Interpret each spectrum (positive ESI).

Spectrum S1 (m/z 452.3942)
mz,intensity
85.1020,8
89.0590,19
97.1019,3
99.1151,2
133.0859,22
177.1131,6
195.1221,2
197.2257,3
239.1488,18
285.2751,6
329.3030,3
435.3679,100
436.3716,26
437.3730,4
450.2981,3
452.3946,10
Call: Ion formula C24H54NO6+; adduct and structure open. Another ion of the same compound would help confirm this. (p = 0.95). Retention time: 7.3 min.
Fragment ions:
- 239.1488 C10H23O6+
- 435.3679 C24H51O6+ (loss of NH3)
- 452.3946 C24H54NO6+ (precursor)

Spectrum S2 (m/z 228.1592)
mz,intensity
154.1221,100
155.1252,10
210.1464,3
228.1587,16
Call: C12H22NO3+; most likely C12H21NO3 as [M+H]+. No structure assigned. (p = 0.92). Retention time: 3.3 min.
Fragment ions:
- 154.1221 C9H16NO+ (loss of C3H6O2)
- 228.1587 C12H22NO3+ (precursor)

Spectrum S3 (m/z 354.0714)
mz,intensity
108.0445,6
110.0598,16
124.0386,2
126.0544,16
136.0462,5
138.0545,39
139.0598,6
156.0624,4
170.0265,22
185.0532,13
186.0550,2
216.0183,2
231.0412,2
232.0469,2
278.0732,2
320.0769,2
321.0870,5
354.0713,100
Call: Formula C15H13F2N3O3S, ion [M+H]+. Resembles 4'-O-Demethyl pantoprazole sulfide (COc1c(CSc2nc3ccc(OC(F)F)cc3[nH]2)[nH]ccc1=O) but not peak for peak; possibly an isomer. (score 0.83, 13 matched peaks). Retention time: 3.4 min.
Fragment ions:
- 110.0598 C6H8NO+
- 126.0544 C6H8NO2+
- 138.0545 C7H8NO2+
- 170.0265 C7H8NO2S+
- 185.0532 C8H10FN2S+
- 354.0713 C15H14F2N3O3S+ (precursor)

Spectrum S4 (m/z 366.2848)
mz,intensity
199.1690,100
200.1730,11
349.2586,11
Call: C18H40NO6+; most likely C18H36O6 as [M+NH4]+. No structure assigned. Likely class: Fatty Acyls. (p = 0.99). Retention time: 5.6 min.
Ranked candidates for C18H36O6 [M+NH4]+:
- 2-[2-[2-(2-hydroxyethoxy)ethoxy]ethoxy]ethyl decanoate, CCCCCCCCCC(=O)OCCOCCOCCOCCO: 0.43
- none of these: 0.57
Fragment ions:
- 199.1690 C12H23O2+
- 349.2586 C18H37O6+ (loss of NH3)

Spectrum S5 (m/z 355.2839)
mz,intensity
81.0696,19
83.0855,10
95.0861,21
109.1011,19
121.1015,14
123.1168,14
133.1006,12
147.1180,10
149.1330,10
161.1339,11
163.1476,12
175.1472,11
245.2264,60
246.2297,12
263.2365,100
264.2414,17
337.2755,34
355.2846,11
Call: [M+H]+ of MG 18:2, C21H38O4; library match, given at the level the spectrum supports. Retention time: 6.9 min.
Fragment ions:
- 81.0696 C6H9+
- 83.0855 C6H11+
- 95.0861 C7H11+
- 109.1011 C8H13+
- 121.1015 C9H13+
- 123.1168 C9H15+
- 149.1330 C11H17+
- 163.1476 C12H19+
- 175.1472 C13H19+
- 245.2264 C18H29+
- 263.2365 C18H31O+ (loss of C3H8O3)
- 355.2846 C21H39O4+ (precursor)

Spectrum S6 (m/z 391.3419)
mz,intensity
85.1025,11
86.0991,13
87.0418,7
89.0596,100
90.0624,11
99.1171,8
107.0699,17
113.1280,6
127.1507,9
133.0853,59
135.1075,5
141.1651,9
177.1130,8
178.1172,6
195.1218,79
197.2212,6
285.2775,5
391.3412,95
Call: C22H47O5+; most likely C22H46O5 as [M+H]+. No structure assigned. Likely class: Organooxygen compounds. (p = 0.97). Retention time: 7.3 min.
Ranked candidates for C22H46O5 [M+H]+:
- 2-[2-[2-(2-tetradecoxyethoxy)ethoxy]ethoxy]ethanol, CCCCCCCCCCCCCCOCCOCCOCCOCCO: 0.48
- none of these: 0.52
Fragment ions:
- 99.1171 C7H15+
- 107.0699 C4H11O3+
- 195.1218 C8H19O5+
- 285.2775 C18H37O2+
- 391.3412 C22H47O5+ (precursor)

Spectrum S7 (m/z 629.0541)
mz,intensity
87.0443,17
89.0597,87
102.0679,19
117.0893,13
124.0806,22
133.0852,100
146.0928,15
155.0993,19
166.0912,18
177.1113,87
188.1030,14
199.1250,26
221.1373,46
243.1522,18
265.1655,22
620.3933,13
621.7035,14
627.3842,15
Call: Ion C21H20BrF2N8O8+; neutral C21H19BrF2N8O8, RDBE 15; structure open. Retention time: 3.9 min.
Fragment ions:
- 87.0443 C4H7O2+
- 89.0597 C4H9O2+
- 146.0928 C5H12N3O2+
- 155.0993 C5H13F2N2O+
- 188.1030 C7H14N3O3+

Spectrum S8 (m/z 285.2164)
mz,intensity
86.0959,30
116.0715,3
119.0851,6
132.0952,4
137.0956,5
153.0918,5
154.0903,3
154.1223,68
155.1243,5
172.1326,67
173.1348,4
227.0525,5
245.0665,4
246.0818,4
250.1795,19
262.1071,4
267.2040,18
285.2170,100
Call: C15H29N2O3+; most likely C15H28N2O3 as [M+H]+. No structure assigned. (p = 0.95). Retention time: 3.2 min.
Ranked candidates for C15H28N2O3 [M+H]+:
- CC(C)CC(N)C(=O)NCC1(CC(=O)O)CCCCC1: 0.32
- none of these: 0.68
Fragment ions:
- 86.0959 C5H12N+
- 119.0851 C9H11+
- 137.0956 C9H13O+
- 154.1223 C9H16NO+
- 172.1326 C9H18NO2+
- 250.1795 C15H24NO2+ (loss of H2O + NH3)
- 285.2170 C15H29N2O3+ (precursor)

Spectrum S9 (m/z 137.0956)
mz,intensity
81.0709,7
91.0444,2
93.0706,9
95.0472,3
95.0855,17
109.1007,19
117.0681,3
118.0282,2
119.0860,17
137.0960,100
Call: Ion formula C9H13O+; adduct and structure open. May be an in-source fragment. (p = 1.00). Retention time: 1.4 min.
Fragment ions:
- 93.0706 C7H9+ (loss of C2H4O)
- 95.0855 C7H11+ (loss of C2H2O)
- 109.1007 C8H13+ (loss of CO)
- 119.0860 C9H11+ (loss of H2O)
- 137.0960 C9H13O+ (precursor)

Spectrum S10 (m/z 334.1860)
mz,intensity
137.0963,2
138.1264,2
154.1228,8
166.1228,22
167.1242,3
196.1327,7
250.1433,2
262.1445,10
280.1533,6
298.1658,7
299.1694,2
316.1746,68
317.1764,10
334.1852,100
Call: C15H28NO7+; most likely C15H27NO7 as [M+H]+. No structure assigned. (p = 0.92). Retention time: 1.8 min.
Fragment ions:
- 154.1228 C9H16NO+
- 166.1228 C10H16NO+
- 196.1327 C11H18NO2+
- 280.1533 C15H22NO4+ (loss of 3 H2O)
- 316.1746 C15H26NO6+ (loss of H2O)
- 334.1852 C15H28NO7+ (precursor)

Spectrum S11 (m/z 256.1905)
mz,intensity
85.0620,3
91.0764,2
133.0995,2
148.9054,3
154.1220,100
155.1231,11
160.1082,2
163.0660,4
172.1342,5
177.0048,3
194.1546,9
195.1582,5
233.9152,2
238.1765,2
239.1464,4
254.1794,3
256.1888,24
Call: C14H26NO3+; most likely C14H25NO3 as [M+H]+. No structure assigned. (p = 0.93). Retention time: 4.1 min.
Fragment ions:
- 154.1220 C9H16NO+
- 256.1888 C14H26NO3+ (precursor)

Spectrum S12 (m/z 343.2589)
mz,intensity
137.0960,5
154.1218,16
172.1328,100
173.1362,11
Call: Ion formula C18H35N2O4+; adduct and structure open. Likely class: Carboxylic acids and derivatives. (p = 1.00). Retention time: 1.4 min.
Fragment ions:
- 137.0960 C9H13O+
- 154.1218 C9H16NO+
- 172.1328 C9H18NO2+

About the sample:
Sample origin: Homo sapiens
Mass spectrometer: maXis impact HD
Preparation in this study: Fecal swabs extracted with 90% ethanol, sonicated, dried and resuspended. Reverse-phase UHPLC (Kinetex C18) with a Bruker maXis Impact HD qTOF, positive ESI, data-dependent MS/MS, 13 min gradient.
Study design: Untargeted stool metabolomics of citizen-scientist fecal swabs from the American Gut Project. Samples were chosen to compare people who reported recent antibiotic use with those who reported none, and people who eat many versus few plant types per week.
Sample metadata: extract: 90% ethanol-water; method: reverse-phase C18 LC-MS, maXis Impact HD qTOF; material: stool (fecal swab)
Title: American Gut Phase 1 - Metabolomics
Keywords: human, stool, fecal, metabolome
